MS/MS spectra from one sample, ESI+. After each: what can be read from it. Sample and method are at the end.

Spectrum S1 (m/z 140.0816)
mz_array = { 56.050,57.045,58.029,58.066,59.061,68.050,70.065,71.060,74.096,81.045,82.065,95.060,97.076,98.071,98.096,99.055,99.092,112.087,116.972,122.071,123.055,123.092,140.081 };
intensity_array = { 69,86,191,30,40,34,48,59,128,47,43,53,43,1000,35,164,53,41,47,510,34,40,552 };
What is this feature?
Fragment formulas: 122.071 C6H8N3+, 98.071 C4H8N3+. Composition C6H10N3O+; not identified further. (p = 0.99). RT 300 s.

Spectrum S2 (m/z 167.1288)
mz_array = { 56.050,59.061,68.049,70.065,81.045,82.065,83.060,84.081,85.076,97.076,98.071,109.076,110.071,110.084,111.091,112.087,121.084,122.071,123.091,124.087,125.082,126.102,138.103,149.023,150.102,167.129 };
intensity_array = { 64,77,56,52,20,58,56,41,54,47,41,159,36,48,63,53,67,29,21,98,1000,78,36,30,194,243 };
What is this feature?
Composition C8H15N4+; not identified further. (p = 1.00). RT 301 s.

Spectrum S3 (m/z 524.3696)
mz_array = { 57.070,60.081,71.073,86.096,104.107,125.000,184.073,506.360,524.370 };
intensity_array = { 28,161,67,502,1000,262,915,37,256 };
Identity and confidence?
Assigned ions: 184.073 C5H15NO4P+, 104.107 C5H14NO+. Lipid: LPC 18:0 (C26H54NO7P, [M+H]+). Branching and the place of the chain on the backbone are not determined. RT 300 s.

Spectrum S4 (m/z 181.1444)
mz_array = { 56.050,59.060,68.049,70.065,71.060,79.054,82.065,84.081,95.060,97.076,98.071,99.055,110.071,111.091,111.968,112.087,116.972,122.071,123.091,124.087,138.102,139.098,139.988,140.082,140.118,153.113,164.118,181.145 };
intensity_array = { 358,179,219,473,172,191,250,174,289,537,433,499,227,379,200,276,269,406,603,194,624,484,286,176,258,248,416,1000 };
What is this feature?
Assigned ions: 138.102 C7H12N3+, 123.091 C7H11N2+, 97.076 C5H9N2+. Ion formula probably C9H17N4+. (p = 0.69). RT 299 s.

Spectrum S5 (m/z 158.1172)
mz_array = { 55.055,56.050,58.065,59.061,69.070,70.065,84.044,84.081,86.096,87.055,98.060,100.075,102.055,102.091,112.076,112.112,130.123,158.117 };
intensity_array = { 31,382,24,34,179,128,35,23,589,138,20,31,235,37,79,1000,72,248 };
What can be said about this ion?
Main product ions: 112.112 C7H14N+, 102.055 C4H8NO2+, 86.096 C5H12N+, 70.065 C4H8N+, 69.070 C5H9+, 56.050 C3H6N+. C8H16NO2+; most likely C8H15NO2 as [M+H]+. No structure assigned. (p = 0.88). RT 302 s.
Ranked candidates for C8H15NO2 [M+H]+: 2-(ethenylamino)-4-methylpentanoic acid, C=CNC(CC(C)C)C(=O)O, p=0.13; 2-methyl-4-(2-methylpropyl)-1,3-oxazolidin-5-one, CC(C)CC1NC(C)OC1=O, p=0.04; something else, p=0.83

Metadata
Species: Mus musculus
Acquired on: Q Exactive
Sample: stomach position: left; health: Chagas disease (infected); method: C8 reverse phase, positive ESI, Q Exactive Plus, ddMS2; material: stomach tissue; time: 12 days
Title: Mice GIMap Stomach Positive
